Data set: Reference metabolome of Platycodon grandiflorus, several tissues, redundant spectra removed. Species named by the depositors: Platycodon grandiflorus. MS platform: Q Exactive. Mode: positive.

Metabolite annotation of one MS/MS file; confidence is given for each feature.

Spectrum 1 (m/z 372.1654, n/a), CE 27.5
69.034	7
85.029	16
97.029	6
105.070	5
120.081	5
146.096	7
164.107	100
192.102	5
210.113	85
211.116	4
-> Ion C17H26NO8+, likely [M+H]+ of C17H25NO8; structure open. Likely class: Carboxylic acids and derivatives. Estimated probability 0.99.
Ranked candidates for C17H25NO8 [M+H]+: O=C(O)C(Cc1ccccc1)NCCOC1OC(CO)C(O)C(O)C1O (in silico): 0.21 | something else: 0.79
Peak assignments: 69.034 C4H5O+ | 85.029 C4H5O2+ | 97.029 C5H5O2+ | 105.070 C8H9+ | 120.081 C8H10N+ | 146.096 C10H12N+ | 164.107 C10H14NO+ | 192.102 C11H14NO2+ | 210.113 C11H16NO3+

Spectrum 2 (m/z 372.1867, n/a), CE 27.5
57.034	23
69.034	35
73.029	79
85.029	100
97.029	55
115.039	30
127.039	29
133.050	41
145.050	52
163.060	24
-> Ion C14H30NO10+, likely [M+NH4]+ of C14H26O10; structure open. Likely class: Organooxygen compounds. Estimated probability 0.95.
Ranked candidates for C14H26O10 [M+NH4]+: CCCOC1OC(COC2OCC(O)C(O)C2O)C(O)C(O)C1O: 0.24 | CC(C)OC1OC(COC2OCC(O)C(O)C2O)C(O)C(O)C1O: 0.04 | something else: 0.72
Peak assignments: 57.034 C3H5O+ | 69.034 C4H5O+ | 73.029 C3H5O2+ | 85.029 C4H5O2+ | 97.029 C5H5O2+ | 115.039 C5H7O3+ | 127.039 C6H7O3+ | 133.050 C5H9O4+ | 145.050 C6H9O4+ | 163.060 C6H11O5+

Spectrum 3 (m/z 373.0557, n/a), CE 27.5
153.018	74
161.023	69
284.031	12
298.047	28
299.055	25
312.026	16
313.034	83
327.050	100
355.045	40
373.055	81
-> The ion is best explained as C18H13O9+.
Peak assignments: 153.018 C7H5O4+ | 161.023 C9H5O3+ | 284.031 C15H8O6+• | 298.047 C16H10O6+• | 313.034 C16H9O7+ loss of C2H4O2 | 327.050 C17H11O7+ loss of CH2O2 | 355.045 C18H11O8+ loss of H2O | 373.055 C18H13O9+ (precursor)

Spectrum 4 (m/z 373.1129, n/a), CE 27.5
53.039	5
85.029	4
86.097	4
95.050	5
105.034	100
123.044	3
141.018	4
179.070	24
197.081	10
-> [M+H]+, C16H20O10, OC1C(OCC(O)COC(=O)c2ccccc2)OC(C(=O)O)C(O)C1O, 6-(3-benzoyloxy-2-hydroxypropoxy)-3,4,5-trihydroxyoxane-2-carboxylic acid [level 2] Stereochemistry is not determined. (Organooxygen compounds).
Peak assignments: 85.029 C4H5O2+ | 95.050 C6H7O+ | 105.034 C7H5O+ | 123.044 C7H7O2+ | 141.018 C6H5O4+ | 179.070 C10H11O3+ | 197.081 C10H13O4+

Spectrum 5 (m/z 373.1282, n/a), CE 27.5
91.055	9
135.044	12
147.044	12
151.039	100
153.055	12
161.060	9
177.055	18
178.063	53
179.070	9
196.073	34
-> Ion C20H21O7+, likely [M+H]+ of C20H20O7; structure open. Estimated probability 0.90.
Ranked candidates for C20H20O7 [M+H]+: COc1cc(C(=O)C(CO)Oc2ccc(C=CC=O)cc2OC)ccc1O (in silico): 0.18 | something else: 0.82
Peak assignments: 91.055 C7H7+ | 135.044 C8H7O2+ | 147.044 C9H7O2+ | 151.039 C8H7O3+ | 153.055 C8H9O3+ | 161.060 C10H9O2+ | 177.055 C10H9O3+ | 178.063 C10H10O3+• | 179.070 C10H11O3+ | 196.073 C10H12O4+•

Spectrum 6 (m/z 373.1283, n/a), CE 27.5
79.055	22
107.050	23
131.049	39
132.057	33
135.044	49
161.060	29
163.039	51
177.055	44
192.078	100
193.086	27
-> Ion C20H21O7+; neutral C20H20O7, RDBE 11; structure open.
Peak assignments: 79.055 C6H7+ | 107.050 C7H7O+ | 131.049 C9H7O+ | 132.057 C9H8O+• | 135.044 C8H7O2+ | 161.060 C10H9O2+ | 163.039 C9H7O3+ | 177.055 C10H9O3+ | 192.078 C11H12O3+• | 193.086 C11H13O3+

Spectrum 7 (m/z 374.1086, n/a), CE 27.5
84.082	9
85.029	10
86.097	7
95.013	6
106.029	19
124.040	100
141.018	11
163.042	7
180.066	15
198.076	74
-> Composition C15H20NO10+; not identified further. Likely class: Organooxygen compounds. Estimated probability 1.00.
Peak assignments: 84.082 C5H10N+ | 85.029 C4H5O2+ | 86.097 C5H12N+ | 95.013 C5H3O2+ | 106.029 C6H4NO+ | 124.040 C6H6NO2+ | 141.018 C6H5O4+ | 180.066 C9H10NO3+ | 198.076 C9H12NO4+

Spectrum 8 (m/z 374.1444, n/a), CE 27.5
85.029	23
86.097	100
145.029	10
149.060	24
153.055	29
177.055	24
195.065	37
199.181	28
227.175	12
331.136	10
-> Composition C16H24NO9+; not identified further. Estimated probability 1.00.
Peak assignments: 85.029 C4H5O2+ | 145.029 C9H5O2+ | 149.060 C9H9O2+ | 153.055 C8H9O3+ | 177.055 C10H9O3+ | 195.065 C10H11O4+

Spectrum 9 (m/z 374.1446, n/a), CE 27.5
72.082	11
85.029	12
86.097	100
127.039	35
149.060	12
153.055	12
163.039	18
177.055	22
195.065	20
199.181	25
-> Composition C16H24NO9+; not identified further. Estimated probability 1.00.
Peak assignments: 85.029 C4H5O2+ | 127.039 C6H7O3+ | 149.060 C9H9O2+ | 153.055 C8H9O3+ | 163.039 C9H7O3+ | 177.055 C10H9O3+ | 195.065 C10H11O4+

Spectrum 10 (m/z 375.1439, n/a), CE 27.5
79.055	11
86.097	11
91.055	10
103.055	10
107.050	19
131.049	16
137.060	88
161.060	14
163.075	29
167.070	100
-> Level 4: C20H22O7 | [M+H]+.
Peak assignments: 79.055 C6H7+ | 91.055 C7H7+ | 103.055 C8H7+ | 107.050 C7H7O+ | 131.049 C9H7O+ | 137.060 C8H9O2+ | 161.060 C10H9O2+ | 163.075 C10H11O2+ | 167.070 C9H11O3+

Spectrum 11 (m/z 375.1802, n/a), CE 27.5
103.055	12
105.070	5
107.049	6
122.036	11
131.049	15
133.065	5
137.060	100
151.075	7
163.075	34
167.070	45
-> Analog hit: Secoisolariciresinol | COc1cc(CC(CO)C(CO)Cc2ccc(O)c(OC)c2)ccc1O | [M+H-H2O]+ | delta +30.0106 | +CH2O. Ion formula C21H27O6+. Treat the relationship as a lead only.
Peak assignments: 103.055 C8H7+ | 105.070 C8H9+ | 107.049 C7H7O+ | 122.036 C7H6O2+• | 131.049 C9H7O+ | 133.065 C9H9O+ | 137.060 C8H9O2+ | 151.075 C9H11O2+ | 163.075 C10H11O2+ | 167.070 C9H11O3+

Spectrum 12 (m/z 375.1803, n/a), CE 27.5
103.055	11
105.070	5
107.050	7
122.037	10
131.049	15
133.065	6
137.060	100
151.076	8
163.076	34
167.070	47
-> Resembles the [M+H-H2O]+ spectrum of Secoisolariciresinol (COc1cc(CC(CO)C(CO)Cc2ccc(O)c(OC)c2)ccc1O, m/z 345.1697); the precursor differs by +CH2O. Ion formula C21H27O6+. The scaffold is a hypothesis.
Peak assignments: 103.055 C8H7+ | 105.070 C8H9+ | 107.050 C7H7O+ | 122.037 C7H6O2+• | 131.049 C9H7O+ | 133.065 C9H9O+ | 137.060 C8H9O2+ | 151.076 C9H11O2+ | 163.076 C10H11O2+ | 167.070 C9H11O3+

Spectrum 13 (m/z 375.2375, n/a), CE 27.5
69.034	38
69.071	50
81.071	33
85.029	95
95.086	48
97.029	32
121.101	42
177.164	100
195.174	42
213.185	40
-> Composition C19H35O7+; not identified further. Estimated probability 1.00.
Peak assignments: 69.034 C4H5O+ | 69.071 C5H9+ | 81.071 C6H9+ | 85.029 C4H5O2+ | 95.086 C7H11+ | 97.029 C5H5O2+ | 121.101 C9H13+ | 177.164 C13H21+ | 195.174 C13H23O+ | 213.185 C13H25O2+

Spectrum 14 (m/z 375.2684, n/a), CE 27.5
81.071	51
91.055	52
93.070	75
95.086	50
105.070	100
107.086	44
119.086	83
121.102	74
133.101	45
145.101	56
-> Tentative composition C27H35O+. Estimated probability 0.74.
Peak assignments: 81.071 C6H9+ | 91.055 C7H7+ | 93.070 C7H9+ | 95.086 C7H11+ | 105.070 C8H9+ | 107.086 C8H11+ | 119.086 C9H11+ | 121.102 C9H13+ | 133.101 C10H13+ | 145.101 C11H13+

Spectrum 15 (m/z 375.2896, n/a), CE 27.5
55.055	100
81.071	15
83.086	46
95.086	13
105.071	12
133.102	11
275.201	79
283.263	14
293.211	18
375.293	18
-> Composition C24H39O3+; not identified further. Estimated probability 0.99.
Peak assignments: 55.055 C4H7+ | 81.071 C6H9+ | 83.086 C6H11+ | 95.086 C7H11+ | 105.071 C8H9+ | 133.102 C10H13+ | 275.201 C18H27O2+ | 283.263 C18H35O2+ loss of C6H4O | 293.211 C18H29O3+ loss of C6H10 | 375.293 C24H39O3+ (precursor)

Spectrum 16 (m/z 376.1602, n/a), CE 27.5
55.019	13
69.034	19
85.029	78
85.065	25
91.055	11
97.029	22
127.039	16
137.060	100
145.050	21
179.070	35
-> Composition C16H26NO9+; not identified further. Estimated probability 0.99.
Peak assignments: 55.019 C3H3O+ | 69.034 C4H5O+ | 85.029 C4H5O2+ | 85.065 C5H9O+ | 91.055 C7H7+ | 97.029 C5H5O2+ | 127.039 C6H7O3+ | 137.060 C8H9O2+ | 145.050 C6H9O4+ | 179.070 C10H11O3+

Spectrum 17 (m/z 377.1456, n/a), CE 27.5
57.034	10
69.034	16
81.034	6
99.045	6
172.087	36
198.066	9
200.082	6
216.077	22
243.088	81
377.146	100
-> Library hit: Riboflavin; C17H20N4O6; [M+H]+; Cc1cc2nc3c(=O)[nH]c(=O)nc-3n(CC(O)C(O)C(O)CO)c2cc1C. Class: Organoheterocyclic compounds / Pteridines and derivatives.
Peak assignments: 57.034 C3H5O+ | 69.034 C4H5O+ | 81.034 C5H5O+ | 99.045 C5H7O2+ | 172.087 C10H10N3+ | 198.066 C11H8N3O+ | 200.082 C11H10N3O+ | 216.077 C11H10N3O2+ | 377.146 C17H21N4O6+ (precursor)

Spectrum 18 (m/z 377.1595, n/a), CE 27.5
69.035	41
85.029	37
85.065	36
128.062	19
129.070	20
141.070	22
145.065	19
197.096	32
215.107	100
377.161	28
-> Composition C20H25O7+; not identified further. Estimated probability 1.00.
Peak assignments: 69.035 C4H5O+ | 85.029 C4H5O2+ | 85.065 C5H9O+ | 128.062 C10H8+• | 129.070 C10H9+ | 141.070 C11H9+ | 145.065 C10H9O+ | 197.096 C14H13O+ | 215.107 C14H15O2+ | 377.161 C20H25O7+ (precursor)

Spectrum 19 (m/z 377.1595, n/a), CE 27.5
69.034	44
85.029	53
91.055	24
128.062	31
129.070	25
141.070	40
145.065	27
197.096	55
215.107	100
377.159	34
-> Composition C20H25O7+; not identified further. Estimated probability 1.00.
Peak assignments: 69.034 C4H5O+ | 85.029 C4H5O2+ | 91.055 C7H7+ | 128.062 C10H8+• | 129.070 C10H9+ | 141.070 C11H9+ | 145.065 C10H9O+ | 197.096 C14H13O+ | 215.107 C14H15O2+ | 377.159 C20H25O7+ (precursor)

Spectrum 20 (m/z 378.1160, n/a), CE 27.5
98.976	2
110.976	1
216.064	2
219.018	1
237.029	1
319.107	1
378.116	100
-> No confident match or formula.

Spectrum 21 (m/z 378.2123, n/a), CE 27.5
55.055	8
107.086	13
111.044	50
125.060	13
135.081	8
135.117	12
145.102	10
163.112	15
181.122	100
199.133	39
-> Ion C17H32NO8+, likely [M+NH4]+ of C17H28O8; structure open. Estimated probability 0.98.
Peak assignments: 55.055 C4H7+ | 107.086 C8H11+ | 111.044 C6H7O2+ | 125.060 C7H9O2+ | 135.081 C9H11O+ | 135.117 C10H15+ | 145.102 C11H13+ | 163.112 C11H15O+ | 181.122 C11H17O2+ | 199.133 C11H19O3+

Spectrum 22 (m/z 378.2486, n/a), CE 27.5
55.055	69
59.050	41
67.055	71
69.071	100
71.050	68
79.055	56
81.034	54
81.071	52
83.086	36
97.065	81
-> Composition C18H36NO7+; not identified further. Estimated probability 0.99.
Peak assignments: 55.055 C4H7+ | 59.050 C3H7O+ | 67.055 C5H7+ | 69.071 C5H9+ | 71.050 C4H7O+ | 79.055 C6H7+ | 81.034 C5H5O+ | 81.071 C6H9+ | 83.086 C6H11+ | 97.065 C6H9O+

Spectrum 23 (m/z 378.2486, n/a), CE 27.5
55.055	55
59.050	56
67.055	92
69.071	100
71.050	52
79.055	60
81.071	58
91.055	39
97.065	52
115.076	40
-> Ion C18H36NO7+, likely [M+NH4]+ of C18H32O7; structure open. Estimated probability 0.99.
Peak assignments: 55.055 C4H7+ | 59.050 C3H7O+ | 67.055 C5H7+ | 69.071 C5H9+ | 71.050 C4H7O+ | 79.055 C6H7+ | 81.071 C6H9+ | 91.055 C7H7+ | 97.065 C6H9O+ | 115.076 C6H11O2+

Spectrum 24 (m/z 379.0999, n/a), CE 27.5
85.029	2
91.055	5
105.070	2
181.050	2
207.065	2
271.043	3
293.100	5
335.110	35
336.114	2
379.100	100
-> Ion C16H20NaO9+, likely [M+Na]+ of C16H20O9; structure open. Estimated probability 0.94.
Ranked candidates for C16H20O9 [M+Na]+: O=C(O)CC(=O)OCC1OC(OCc2ccccc2)C(O)C(O)C1O: 0.53 | something else: 0.47
Peak assignments: 85.029 C4H5O2+ | 91.055 C7H7+ | 105.070 C8H9+ | 181.050 C9H9O4+ | 207.065 C11H11O4+ | 271.043 C9H12NaO8+ | 293.100 C13H18NaO6+ loss of C3H2O3 | 335.110 C15H20NaO7+ loss of CO2 | 379.100 C16H20NaO9+ (precursor)

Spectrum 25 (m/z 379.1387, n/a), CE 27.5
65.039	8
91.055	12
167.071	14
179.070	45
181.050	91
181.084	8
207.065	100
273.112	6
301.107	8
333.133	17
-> Ion C19H23O8+, likely [M+H]+ of C19H22O8; structure open. Estimated probability 0.95.
Ranked candidates for C19H22O8 [M+H]+: COc1cc(C(=O)C(CO)c2cc(OC)c(O)c(OC)c2)cc(OC)c1O: 0.19 | COc1cc(C(=O)C(CO)Oc2c(OC)cccc2OC)cc(OC)c1O: 0.07 | something else: 0.74
Peak assignments: 65.039 C5H5+ | 91.055 C7H7+ | 167.071 C9H11O3+ | 179.070 C10H11O3+ | 181.050 C9H9O4+ | 207.065 C11H11O4+ | 273.112 C16H17O4+ | 301.107 C17H17O5+ loss of C2H6O3 | 333.133 C18H21O6+ loss of CH2O2

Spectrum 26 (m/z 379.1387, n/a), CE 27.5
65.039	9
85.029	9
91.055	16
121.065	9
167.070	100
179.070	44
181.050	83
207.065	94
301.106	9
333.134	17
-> Ion C19H23O8+, likely [M+H]+ of C19H22O8; structure open. Estimated probability 0.93.
Ranked candidates for C19H22O8 [M+H]+: COc1cc(C(=O)C(CO)c2cc(OC)c(O)c(OC)c2)cc(OC)c1O: 0.18 | COc1cc(C(=O)C(CO)Oc2c(OC)cccc2OC)cc(OC)c1O: 0.07 | something else: 0.75
Peak assignments: 65.039 C5H5+ | 85.029 C4H5O2+ | 91.055 C7H7+ | 121.065 C8H9O+ | 167.070 C9H11O3+ | 179.070 C10H11O3+ | 181.050 C9H9O4+ | 207.065 C11H11O4+ | 333.134 C18H21O6+ loss of CH2O2

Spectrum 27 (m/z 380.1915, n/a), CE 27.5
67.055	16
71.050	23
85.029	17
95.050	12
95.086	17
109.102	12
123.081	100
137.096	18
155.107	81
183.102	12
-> Ion C16H30NO9+, likely [M+NH4]+ of C16H26O9; structure open. Estimated probability 0.98.
Peak assignments: 67.055 C5H7+ | 71.050 C4H7O+ | 85.029 C4H5O2+ | 95.050 C6H7O+ | 95.086 C7H11+ | 109.102 C8H13+ | 123.081 C8H11O+ | 137.096 C9H13O+ | 155.107 C9H15O2+ | 183.102 C10H15O3+

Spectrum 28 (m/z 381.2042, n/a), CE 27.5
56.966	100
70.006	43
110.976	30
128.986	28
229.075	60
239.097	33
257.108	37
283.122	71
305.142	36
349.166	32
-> Not annotated.

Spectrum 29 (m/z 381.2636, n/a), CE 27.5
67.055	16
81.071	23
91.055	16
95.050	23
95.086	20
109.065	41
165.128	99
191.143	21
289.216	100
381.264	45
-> Ion C22H37O5+, likely [M+H]+ of C22H36O5; structure open. Estimated probability 0.71.
Peak assignments: 67.055 C5H7+ | 81.071 C6H9+ | 91.055 C7H7+ | 95.050 C6H7O+ | 95.086 C7H11+ | 109.065 C7H9O+ | 165.128 C11H17O+ | 191.143 C13H19O+ | 289.216 C19H29O2+ loss of C3H8O3 | 381.264 C22H37O5+ (precursor)

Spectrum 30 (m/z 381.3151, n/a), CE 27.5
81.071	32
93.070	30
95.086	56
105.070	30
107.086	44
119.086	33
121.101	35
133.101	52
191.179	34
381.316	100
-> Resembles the [M+H-H2O]+ spectrum of Katonic acid (CC1(C(=O)O)CCC2(C)CCC3(C)C(=CCC4C5(C)CCC(O)C(C)(C)C5CCC43C)C2C1, m/z 439.3571); the precursor differs by -C3H6O. That gives C27H41O+. The scaffold is a hypothesis.
Peak assignments: 81.071 C6H9+ | 93.070 C7H9+ | 95.086 C7H11+ | 105.070 C8H9+ | 107.086 C8H11+ | 119.086 C9H11+ | 121.101 C9H13+ | 133.101 C10H13+ | 191.179 C14H23+ | 381.316 C27H41O+ (precursor)
